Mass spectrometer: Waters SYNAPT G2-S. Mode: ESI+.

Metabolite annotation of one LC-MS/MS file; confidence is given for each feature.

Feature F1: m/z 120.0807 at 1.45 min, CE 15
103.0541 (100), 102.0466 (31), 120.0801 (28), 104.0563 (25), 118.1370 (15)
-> Ion formula C8H10N+; adduct and structure open.
Peak formulas, by exact mass: m/z 103.0541 C8H7+ loss of NH3 | m/z 120.0801 C8H10N+ (precursor)

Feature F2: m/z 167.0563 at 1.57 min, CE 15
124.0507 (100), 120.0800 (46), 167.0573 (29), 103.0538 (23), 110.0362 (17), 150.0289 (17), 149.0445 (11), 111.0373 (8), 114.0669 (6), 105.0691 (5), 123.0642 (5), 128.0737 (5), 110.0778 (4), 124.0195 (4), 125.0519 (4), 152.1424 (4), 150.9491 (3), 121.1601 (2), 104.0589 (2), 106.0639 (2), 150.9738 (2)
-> Likely formula C6H6N4O2 ([M+H]+, ion C6H7N4O2+).
Peak formulas, by exact mass: m/z 124.0507 C5H6N3O+ loss of HNCO | m/z 150.0289 C6H4N3O2+ loss of NH3 | m/z 167.0573 C6H7N4O2+ (precursor)
Chance of each structure for C6H6N4O2 [M+H]+: 3-Methylxanthine, Cn1c(=O)[nH]c(=O)c2[nH]cnc21, p=0.16 | 7-methylxanthine, Cn1cnc2nc(O)nc(O)c21, p=0.09 | 1-Methylxanthine, Cn1c(=O)[nH]c2nc[nH]c2c1=O, p=0.07 | 2-methoxy-1,7-dihydropurin-6-one, COc1nc2nc[nH]c2c(=O)[nH]1, p=0.03 | not listed, p=0.65

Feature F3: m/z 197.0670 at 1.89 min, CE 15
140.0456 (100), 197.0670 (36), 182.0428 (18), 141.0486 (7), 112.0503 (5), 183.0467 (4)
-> Ion formula C7H9N4O3+; adduct and structure open. Class: Imidazopyrimidines.
Peak formulas, by exact mass: m/z 112.0503 C4H6N3O+ loss of C3H3NO2 | m/z 140.0456 C5H6N3O2+ loss of C2H3NO | m/z 197.0670 C7H9N4O3+ (precursor)

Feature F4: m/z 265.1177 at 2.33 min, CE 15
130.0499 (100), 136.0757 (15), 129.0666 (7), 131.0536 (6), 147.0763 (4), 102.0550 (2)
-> Phenylacetylglutamine, NC(=O)CCC(NC(=O)Cc1ccccc1)C(=O)O; C13H16N2O4, [M+H]+. No standard was run. Class: Carboxylic acids and derivatives.
Peak formulas, by exact mass: m/z 129.0666 C5H9N2O2+ loss of C8H8O2 | m/z 130.0499 C5H8NO3+ loss of C8H9NO | m/z 136.0757 C8H10NO+ loss of C5H7NO3
Chance of each structure for C13H16N2O4 [M+H]+: Phenylacetylglutamine, NC(=O)CCC(NC(=O)Cc1ccccc1)C(=O)O, p=0.94 | not listed, p=0.06

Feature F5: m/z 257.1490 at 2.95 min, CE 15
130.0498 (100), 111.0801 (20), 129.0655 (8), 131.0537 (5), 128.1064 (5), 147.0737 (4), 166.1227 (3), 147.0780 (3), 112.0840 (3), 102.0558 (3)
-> Likely formula C12H20N2O4 ([M+H]+, ion C12H21N2O4+). Class: Carboxylic acids and derivatives.
Peak formulas, by exact mass: m/z 111.0801 C7H11O+ loss of C5H10N2O3 | m/z 128.1064 C7H14NO+ loss of C5H7NO3 | m/z 129.0655 C5H9N2O2+ loss of C7H12O2 | m/z 130.0498 C5H8NO3+ loss of C7H13NO
Chance of each structure for C12H20N2O4 [M+H]+: C=CCCCCC(=O)NC(CCC(N)=O)C(=O)O (in silico), p=0.08 | N(2)-[(2E)-3-methylhex-2-enoyl]-glutamine, CCCC(C)=CC(=O)NC(CCC(N)=O)C(=O)O, p=0.03 | not listed, p=0.89

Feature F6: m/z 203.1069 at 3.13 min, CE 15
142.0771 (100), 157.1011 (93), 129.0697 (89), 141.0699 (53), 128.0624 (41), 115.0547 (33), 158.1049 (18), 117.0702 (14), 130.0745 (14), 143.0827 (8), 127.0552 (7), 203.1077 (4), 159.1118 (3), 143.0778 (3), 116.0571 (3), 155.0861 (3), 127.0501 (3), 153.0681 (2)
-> Ion formula C13H15O2+; adduct and structure open.
Peak formulas, by exact mass: m/z 115.0547 C9H7+ loss of C4H8O2 | m/z 117.0702 C9H9+ loss of C4H6O2 | m/z 127.0552 C10H7+ loss of C3H8O2 | m/z 129.0697 C10H9+ loss of C3H6O2 | m/z 141.0699 C11H9+ loss of C2H6O2 | m/z 157.1011 C12H13+ loss of CH2O2 | m/z 203.1077 C13H15O2+ (precursor)

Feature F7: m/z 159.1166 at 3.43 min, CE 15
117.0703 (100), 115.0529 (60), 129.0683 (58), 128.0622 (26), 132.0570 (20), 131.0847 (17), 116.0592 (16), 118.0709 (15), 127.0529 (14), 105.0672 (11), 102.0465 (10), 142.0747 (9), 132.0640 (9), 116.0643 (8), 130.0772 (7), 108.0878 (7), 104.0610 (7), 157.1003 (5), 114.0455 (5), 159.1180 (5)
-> Ion formula C12H15+; adduct and structure open.
Peak formulas, by exact mass: m/z 115.0529 C9H7+ loss of C3H8 | m/z 117.0703 C9H9+ loss of C3H6 | m/z 131.0847 C10H11+ loss of C2H4 | m/z 159.1180 C12H15+ (precursor)

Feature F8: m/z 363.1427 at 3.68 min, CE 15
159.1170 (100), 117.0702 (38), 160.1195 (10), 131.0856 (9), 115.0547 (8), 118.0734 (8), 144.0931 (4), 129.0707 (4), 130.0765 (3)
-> Ion formula C19H23O7+; adduct and structure open.
Peak formulas, by exact mass: m/z 115.0547 C9H7+ | m/z 117.0702 C9H9+ | m/z 131.0856 C10H11+ | m/z 159.1170 C12H15+

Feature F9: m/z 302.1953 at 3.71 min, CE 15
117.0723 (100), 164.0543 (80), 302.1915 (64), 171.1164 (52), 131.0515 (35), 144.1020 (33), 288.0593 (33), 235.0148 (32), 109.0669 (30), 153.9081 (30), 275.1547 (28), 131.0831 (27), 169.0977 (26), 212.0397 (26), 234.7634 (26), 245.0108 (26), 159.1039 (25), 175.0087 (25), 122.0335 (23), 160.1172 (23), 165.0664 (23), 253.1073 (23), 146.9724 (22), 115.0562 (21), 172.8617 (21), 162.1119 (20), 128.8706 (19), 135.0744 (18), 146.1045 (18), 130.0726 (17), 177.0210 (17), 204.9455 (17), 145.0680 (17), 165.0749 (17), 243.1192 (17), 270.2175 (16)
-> No confident match or formula.

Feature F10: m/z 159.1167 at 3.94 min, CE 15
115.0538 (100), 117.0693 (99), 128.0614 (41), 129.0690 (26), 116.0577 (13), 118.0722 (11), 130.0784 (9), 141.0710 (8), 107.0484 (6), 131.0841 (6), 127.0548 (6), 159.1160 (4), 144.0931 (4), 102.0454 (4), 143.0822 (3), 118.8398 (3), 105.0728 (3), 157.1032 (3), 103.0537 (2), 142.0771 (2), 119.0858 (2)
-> Ion formula C12H15+; adduct and structure open. Possibly formed in the source.
Peak formulas, by exact mass: m/z 115.0538 C9H7+ loss of C3H8 | m/z 117.0693 C9H9+ loss of C3H6 | m/z 129.0690 C10H9+ loss of C2H6 | m/z 159.1160 C12H15+ (precursor)

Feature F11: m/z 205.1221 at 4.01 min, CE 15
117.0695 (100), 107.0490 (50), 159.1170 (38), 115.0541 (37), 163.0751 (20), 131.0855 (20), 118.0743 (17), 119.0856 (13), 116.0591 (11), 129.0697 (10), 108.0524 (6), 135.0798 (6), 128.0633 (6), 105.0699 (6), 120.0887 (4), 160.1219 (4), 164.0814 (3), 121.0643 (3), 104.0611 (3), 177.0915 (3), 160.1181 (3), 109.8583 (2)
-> Ion formula C13H17O2+; adduct and structure open. Class: Phenylpropanoic acids.
Peak formulas, by exact mass: m/z 105.0699 C8H9+ loss of C5H8O2 | m/z 107.0490 C7H7O+ loss of C6H10O | m/z 115.0541 C9H7+ loss of C4H10O2 | m/z 117.0695 C9H9+ loss of C4H8O2 | m/z 119.0856 C9H11+ loss of C4H6O2 | m/z 129.0697 C10H9+ loss of C3H8O2 | m/z 131.0855 C10H11+ loss of C3H6O2 | m/z 135.0798 C9H11O+ loss of C4H6O | m/z 159.1170 C12H15+ loss of CH2O2 | m/z 163.0751 C10H11O2+ loss of C3H6

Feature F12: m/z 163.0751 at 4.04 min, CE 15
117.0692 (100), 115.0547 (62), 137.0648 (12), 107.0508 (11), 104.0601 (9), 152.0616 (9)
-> Ion formula C10H11O2+; adduct and structure open. Possibly formed in the source.
Peak formulas, by exact mass: m/z 115.0547 C9H7+ loss of CH4O2 | m/z 117.0692 C9H9+ loss of CH2O2

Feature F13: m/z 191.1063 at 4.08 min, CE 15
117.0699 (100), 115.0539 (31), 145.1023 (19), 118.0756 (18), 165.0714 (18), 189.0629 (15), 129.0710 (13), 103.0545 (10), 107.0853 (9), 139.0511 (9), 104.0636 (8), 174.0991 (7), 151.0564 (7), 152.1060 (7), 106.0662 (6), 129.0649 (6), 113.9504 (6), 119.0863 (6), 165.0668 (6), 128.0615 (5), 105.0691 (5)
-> Ion formula C12H15O2+; adduct and structure open.
Peak formulas, by exact mass: m/z 103.0545 C8H7+ loss of C4H8O2 | m/z 105.0691 C8H9+ loss of C4H6O2 | m/z 107.0853 C8H11+ loss of C4H4O2 | m/z 115.0539 C9H7+ loss of C3H8O2 | m/z 117.0699 C9H9+ loss of C3H6O2 | m/z 119.0863 C9H11+ loss of C3H4O2 | m/z 129.0710 C10H9+ loss of C2H6O2 | m/z 145.1023 C11H13+ loss of CH2O2
Chance of each structure for C12H14O2 [M+H]+: [(E)-3-phenylprop-2-enyl] propanoate, CCC(=O)OCC=Cc1ccccc1, p=0.11 | not listed, p=0.89

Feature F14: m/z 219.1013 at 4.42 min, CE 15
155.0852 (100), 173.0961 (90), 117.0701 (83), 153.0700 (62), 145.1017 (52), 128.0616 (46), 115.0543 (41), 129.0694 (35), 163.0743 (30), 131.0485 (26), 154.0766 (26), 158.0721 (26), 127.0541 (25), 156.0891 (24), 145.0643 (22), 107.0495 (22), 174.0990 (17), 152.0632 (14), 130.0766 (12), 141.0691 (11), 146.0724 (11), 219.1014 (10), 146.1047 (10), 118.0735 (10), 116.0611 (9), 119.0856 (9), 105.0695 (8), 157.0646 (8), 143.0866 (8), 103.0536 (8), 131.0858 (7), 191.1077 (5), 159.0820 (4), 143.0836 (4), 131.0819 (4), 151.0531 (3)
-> Ion formula C13H15O3+; adduct and structure open.
Peak formulas, by exact mass: m/z 103.0536 C8H7+ loss of C5H8O3 | m/z 105.0695 C8H9+ loss of C5H6O3 | m/z 107.0495 C7H7O+ loss of C6H8O2 | m/z 115.0543 C9H7+ loss of C4H8O3 | m/z 117.0701 C9H9+ loss of C4H6O3 | m/z 119.0856 C9H11+ loss of C4H4O3 | m/z 127.0541 C10H7+ loss of C3H8O3 | m/z 129.0694 C10H9+ loss of C3H6O3 | m/z 131.0485 C9H7O+ loss of C4H8O2 | m/z 131.0858 C10H11+ loss of C3H4O3 | m/z 141.0691 C11H9+ loss of C2H6O3 | m/z 143.0866 C11H11+ loss of C2H4O3 | m/z 145.0643 C10H9O+ loss of C3H6O2 | m/z 145.1017 C11H13+ loss of C2H2O3 | m/z 153.0700 C12H9+ loss of CH6O3 | m/z 155.0852 C12H11+ loss of CH2O2 + H2O | m/z 157.0646 C11H9O+ loss of C2H6O2 | m/z 159.0820 C11H11O+ loss of C2H4O2 | m/z 163.0743 C10H11O2+ loss of C3H4O | m/z 173.0961 C12H13O+ loss of CH2O2 | m/z 191.1077 C12H15O2+ loss of CO | m/z 219.1014 C13H15O3+ (precursor)

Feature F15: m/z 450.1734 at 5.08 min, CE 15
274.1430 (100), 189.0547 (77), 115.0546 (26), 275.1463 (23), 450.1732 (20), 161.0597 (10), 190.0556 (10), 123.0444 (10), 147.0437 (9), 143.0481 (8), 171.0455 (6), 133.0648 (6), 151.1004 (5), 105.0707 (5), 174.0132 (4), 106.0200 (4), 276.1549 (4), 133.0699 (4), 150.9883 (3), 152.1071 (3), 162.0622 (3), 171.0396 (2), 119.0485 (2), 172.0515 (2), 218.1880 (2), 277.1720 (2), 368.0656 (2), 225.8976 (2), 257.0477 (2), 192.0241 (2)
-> Likely formula C22H27NO9 ([M+H]+, ion C22H28NO9+). Class: Organooxygen compounds.
Peak formulas, by exact mass: m/z 105.0707 C8H9+ | m/z 115.0546 C9H7+ | m/z 123.0444 C7H7O2+ | m/z 133.0648 C9H9O+ | m/z 143.0481 C10H7O+ | m/z 147.0437 C9H7O2+ | m/z 161.0597 C10H9O2+ | m/z 171.0455 C11H7O2+ | m/z 189.0547 C11H9O3+ | m/z 274.1430 C16H20NO3+ loss of C6H8O6 | m/z 450.1732 C22H28NO9+ (precursor)
Chance of each structure for C22H27NO9 [M+H]+: O=C(O)C1OC(Oc2cc(C=CC=CC(=O)N3CCCCC3)ccc2O)C(O)C(O)C1O, p=0.17 | O=C(O)C1OC(Oc2ccc(C=CC=CC(=O)N3CCCCC3)cc2O)C(O)C(O)C1O (in silico), p=0.06 | not listed, p=0.77

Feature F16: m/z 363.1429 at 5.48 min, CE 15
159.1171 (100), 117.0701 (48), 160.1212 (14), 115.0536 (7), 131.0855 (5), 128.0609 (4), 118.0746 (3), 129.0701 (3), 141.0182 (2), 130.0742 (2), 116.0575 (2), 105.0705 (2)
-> Ion formula C19H23O7+; adduct and structure open.
Peak formulas, by exact mass: m/z 115.0536 C9H7+ | m/z 117.0701 C9H9+ | m/z 131.0855 C10H11+ | m/z 159.1171 C12H15+

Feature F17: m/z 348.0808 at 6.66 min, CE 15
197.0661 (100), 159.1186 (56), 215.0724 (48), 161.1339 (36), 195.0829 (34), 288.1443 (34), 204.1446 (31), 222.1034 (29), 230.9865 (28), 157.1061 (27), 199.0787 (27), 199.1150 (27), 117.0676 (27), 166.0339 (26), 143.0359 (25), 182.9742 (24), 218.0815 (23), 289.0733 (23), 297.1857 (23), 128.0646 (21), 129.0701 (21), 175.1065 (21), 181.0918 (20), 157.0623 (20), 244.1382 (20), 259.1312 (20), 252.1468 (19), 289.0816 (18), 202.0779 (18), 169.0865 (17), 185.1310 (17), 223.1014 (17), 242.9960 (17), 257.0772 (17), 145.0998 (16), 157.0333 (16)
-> Unassigned.

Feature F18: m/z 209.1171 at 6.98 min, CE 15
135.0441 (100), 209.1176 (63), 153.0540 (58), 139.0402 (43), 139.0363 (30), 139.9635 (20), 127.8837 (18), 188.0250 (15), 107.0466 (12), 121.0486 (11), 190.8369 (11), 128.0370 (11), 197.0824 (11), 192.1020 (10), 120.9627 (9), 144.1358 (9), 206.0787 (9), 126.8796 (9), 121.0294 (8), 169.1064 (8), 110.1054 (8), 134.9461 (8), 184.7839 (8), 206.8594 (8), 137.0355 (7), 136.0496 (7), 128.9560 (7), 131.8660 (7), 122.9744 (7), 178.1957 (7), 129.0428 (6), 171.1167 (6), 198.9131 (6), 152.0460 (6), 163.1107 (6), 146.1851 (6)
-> Ion formula C12H17O3+; adduct and structure open.
Peak formulas, by exact mass: m/z 121.0294 C7H5O2+ loss of C5H12O | m/z 135.0441 C8H7O2+ loss of C4H10O | m/z 139.0402 C7H7O3+ loss of C5H10 | m/z 153.0540 C8H9O3+ loss of C4H8 | m/z 163.1107 C11H15O+ loss of CH2O2 | m/z 209.1176 C12H17O3+ (precursor)
